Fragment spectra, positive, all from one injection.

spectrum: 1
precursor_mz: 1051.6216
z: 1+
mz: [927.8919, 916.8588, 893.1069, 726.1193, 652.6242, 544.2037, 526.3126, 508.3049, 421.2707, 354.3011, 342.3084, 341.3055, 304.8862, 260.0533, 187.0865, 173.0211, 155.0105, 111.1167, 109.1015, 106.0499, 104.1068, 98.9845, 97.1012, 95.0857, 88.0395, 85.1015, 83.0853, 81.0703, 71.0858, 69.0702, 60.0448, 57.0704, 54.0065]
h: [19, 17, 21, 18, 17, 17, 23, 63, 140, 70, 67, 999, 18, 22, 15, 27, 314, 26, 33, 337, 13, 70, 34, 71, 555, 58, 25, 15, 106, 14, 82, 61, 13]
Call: Composition C48H97N2O18P2+; not identified further. Retention 6.8 min.

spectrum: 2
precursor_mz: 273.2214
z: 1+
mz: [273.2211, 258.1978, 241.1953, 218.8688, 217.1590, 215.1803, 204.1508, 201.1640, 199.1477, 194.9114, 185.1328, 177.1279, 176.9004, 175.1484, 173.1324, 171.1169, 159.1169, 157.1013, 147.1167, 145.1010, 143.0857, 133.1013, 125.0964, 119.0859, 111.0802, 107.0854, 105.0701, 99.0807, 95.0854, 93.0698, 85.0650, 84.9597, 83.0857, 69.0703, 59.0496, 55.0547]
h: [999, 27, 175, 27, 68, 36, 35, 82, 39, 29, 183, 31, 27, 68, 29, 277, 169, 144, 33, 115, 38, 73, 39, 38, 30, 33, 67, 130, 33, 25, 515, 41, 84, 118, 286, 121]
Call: Composition C19H29O+; not identified further. Retention 6.9 min.

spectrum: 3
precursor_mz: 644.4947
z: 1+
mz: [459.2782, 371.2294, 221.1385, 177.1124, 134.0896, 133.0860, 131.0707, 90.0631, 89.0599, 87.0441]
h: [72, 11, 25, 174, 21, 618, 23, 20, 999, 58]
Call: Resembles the [M+NH4]+ spectrum of Polidocanol (CCCCCCCCCCCCOCCOCCOCCOCCOCCOCCOCCOCCOCCO, m/z 600.4681); the precursor differs by +C2H4O. Likely C32H66O11, observed as [M+NH4]+. The link is tentative. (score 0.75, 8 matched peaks). Retention 6.9 min.

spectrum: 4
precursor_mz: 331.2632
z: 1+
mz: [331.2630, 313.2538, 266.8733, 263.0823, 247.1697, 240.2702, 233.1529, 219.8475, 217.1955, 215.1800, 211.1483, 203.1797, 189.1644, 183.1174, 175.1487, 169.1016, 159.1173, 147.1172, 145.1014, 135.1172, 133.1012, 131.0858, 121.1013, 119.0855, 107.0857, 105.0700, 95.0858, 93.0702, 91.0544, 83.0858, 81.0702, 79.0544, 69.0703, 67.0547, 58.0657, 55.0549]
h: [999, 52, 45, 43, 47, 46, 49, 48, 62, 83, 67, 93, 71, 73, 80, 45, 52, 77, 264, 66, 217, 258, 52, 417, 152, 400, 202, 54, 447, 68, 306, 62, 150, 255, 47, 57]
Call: Composition C22H35O2+; not identified further. Retention 7.0 min.

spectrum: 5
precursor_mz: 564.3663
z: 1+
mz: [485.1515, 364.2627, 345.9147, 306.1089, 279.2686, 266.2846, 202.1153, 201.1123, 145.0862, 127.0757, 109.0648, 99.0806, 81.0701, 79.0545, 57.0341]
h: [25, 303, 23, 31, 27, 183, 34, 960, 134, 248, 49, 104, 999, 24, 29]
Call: [M+H]+ of PE 23:1, C28H54NO8P. Retention 7.0 min.

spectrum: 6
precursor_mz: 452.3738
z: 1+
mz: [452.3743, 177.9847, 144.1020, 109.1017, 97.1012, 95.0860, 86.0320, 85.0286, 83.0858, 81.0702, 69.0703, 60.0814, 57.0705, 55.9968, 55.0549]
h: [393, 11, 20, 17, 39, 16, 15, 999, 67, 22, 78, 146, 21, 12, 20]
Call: Composition C27H50NO4+; not identified further. Class: Fatty Acyls. Retention 7.0 min.

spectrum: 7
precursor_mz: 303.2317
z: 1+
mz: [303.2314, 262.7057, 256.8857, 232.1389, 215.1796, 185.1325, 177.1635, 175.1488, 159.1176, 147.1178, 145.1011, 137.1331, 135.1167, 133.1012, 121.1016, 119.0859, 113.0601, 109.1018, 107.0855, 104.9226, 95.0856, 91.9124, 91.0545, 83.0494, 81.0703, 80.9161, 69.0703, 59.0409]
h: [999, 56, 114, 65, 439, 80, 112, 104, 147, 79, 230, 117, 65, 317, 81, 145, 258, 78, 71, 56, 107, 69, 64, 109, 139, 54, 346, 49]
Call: Composition C20H31O2+; not identified further. Retention 7.2 min.

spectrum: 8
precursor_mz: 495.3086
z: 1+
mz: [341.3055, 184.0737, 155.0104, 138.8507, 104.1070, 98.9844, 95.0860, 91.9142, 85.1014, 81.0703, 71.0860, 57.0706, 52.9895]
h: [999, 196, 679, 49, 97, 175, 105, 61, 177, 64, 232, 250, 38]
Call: Composition C24H48O8P+; not identified further. Class: Glycerophospholipids. Retention 7.2 min.

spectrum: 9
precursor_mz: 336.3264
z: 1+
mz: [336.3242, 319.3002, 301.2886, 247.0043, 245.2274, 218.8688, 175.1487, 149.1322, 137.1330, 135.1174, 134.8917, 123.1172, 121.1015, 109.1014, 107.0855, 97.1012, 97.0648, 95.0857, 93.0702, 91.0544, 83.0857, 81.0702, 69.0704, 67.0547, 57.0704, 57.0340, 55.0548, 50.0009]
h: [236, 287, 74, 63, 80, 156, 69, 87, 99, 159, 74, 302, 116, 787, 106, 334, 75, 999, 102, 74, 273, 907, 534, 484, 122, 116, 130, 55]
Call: Composition C22H42NO+; not identified further. Retention 7.3 min.

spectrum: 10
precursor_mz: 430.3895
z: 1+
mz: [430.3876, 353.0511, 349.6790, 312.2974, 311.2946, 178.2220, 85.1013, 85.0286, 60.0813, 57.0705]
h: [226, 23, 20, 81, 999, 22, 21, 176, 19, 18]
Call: Ion formula probably C25H52NO4+. Retention 7.3 min.

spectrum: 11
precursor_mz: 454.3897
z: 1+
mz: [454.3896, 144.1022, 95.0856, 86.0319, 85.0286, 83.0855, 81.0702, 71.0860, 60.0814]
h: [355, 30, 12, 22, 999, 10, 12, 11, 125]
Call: Composition C27H52NO4+; not identified further. Retention 7.5 min.

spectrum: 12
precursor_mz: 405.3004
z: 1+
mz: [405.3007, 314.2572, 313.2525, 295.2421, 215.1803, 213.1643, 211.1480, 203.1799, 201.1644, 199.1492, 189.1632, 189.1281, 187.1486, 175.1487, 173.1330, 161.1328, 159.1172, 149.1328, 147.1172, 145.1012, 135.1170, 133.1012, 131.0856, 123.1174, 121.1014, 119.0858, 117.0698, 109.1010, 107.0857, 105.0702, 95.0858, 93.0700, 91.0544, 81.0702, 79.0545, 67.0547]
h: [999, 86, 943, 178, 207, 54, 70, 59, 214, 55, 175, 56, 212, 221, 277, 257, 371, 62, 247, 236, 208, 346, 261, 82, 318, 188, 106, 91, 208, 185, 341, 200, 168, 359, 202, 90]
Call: Composition C25H41O4+; not identified further. Retention 7.5 min.

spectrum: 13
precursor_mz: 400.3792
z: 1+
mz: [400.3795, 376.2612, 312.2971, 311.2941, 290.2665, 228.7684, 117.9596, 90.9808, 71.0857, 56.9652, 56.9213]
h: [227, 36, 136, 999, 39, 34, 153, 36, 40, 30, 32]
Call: Composition C24H50NO3+; not identified further. Retention 7.6 min.
Candidates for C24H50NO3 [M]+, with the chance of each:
  2-hydroxyethyl-dimethyl-(2-octadecanoyloxyethyl)azanium, CCCCCCCCCCCCCCCCCC(=O)OCC[N+](C)(C)CCO: 0.40
  other: 0.60

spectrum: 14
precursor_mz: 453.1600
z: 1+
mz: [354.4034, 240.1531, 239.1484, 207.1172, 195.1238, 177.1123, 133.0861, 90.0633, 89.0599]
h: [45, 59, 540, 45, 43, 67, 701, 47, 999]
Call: Level 4: C18H29O13+. Retention 7.8 min.

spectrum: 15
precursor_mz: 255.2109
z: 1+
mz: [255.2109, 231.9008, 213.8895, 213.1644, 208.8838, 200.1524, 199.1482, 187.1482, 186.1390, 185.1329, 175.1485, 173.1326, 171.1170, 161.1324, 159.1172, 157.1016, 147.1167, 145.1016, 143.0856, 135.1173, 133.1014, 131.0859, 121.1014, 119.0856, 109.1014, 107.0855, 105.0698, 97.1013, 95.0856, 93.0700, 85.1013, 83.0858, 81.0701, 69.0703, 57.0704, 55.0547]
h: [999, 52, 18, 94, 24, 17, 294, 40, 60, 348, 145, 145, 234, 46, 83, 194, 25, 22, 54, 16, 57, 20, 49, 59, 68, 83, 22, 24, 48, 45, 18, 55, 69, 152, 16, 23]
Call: Composition C19H27+; not identified further. Retention 7.8 min.

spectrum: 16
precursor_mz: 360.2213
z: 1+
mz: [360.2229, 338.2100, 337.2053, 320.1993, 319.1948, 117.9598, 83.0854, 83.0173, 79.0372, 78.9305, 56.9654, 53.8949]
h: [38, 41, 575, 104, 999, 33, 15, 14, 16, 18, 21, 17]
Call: Unknown. Retention 7.9 min.

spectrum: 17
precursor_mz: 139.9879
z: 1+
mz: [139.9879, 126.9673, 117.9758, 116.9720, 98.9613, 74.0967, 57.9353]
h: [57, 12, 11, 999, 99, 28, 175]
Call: No annotation. Retention 8.1 min.

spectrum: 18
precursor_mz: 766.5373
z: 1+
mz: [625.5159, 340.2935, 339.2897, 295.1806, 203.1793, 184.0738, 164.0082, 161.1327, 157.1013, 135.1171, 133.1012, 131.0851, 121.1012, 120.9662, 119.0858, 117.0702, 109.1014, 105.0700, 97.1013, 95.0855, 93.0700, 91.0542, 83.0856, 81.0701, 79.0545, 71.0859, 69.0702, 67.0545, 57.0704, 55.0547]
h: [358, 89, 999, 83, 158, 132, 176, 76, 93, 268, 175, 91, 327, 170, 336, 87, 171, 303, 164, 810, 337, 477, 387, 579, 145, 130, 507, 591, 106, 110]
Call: Composition C43H77NO8P+; not identified further. Class: Glycerophospholipids. Retention 9.1 min.

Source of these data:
Sample origin: Mus musculus
Mass spectrometer: Q Exactive
Preparation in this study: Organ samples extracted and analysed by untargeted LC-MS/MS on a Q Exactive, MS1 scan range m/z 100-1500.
Sex: female
Material: lung
Study: ABX 3D Mouse Plates 22-28
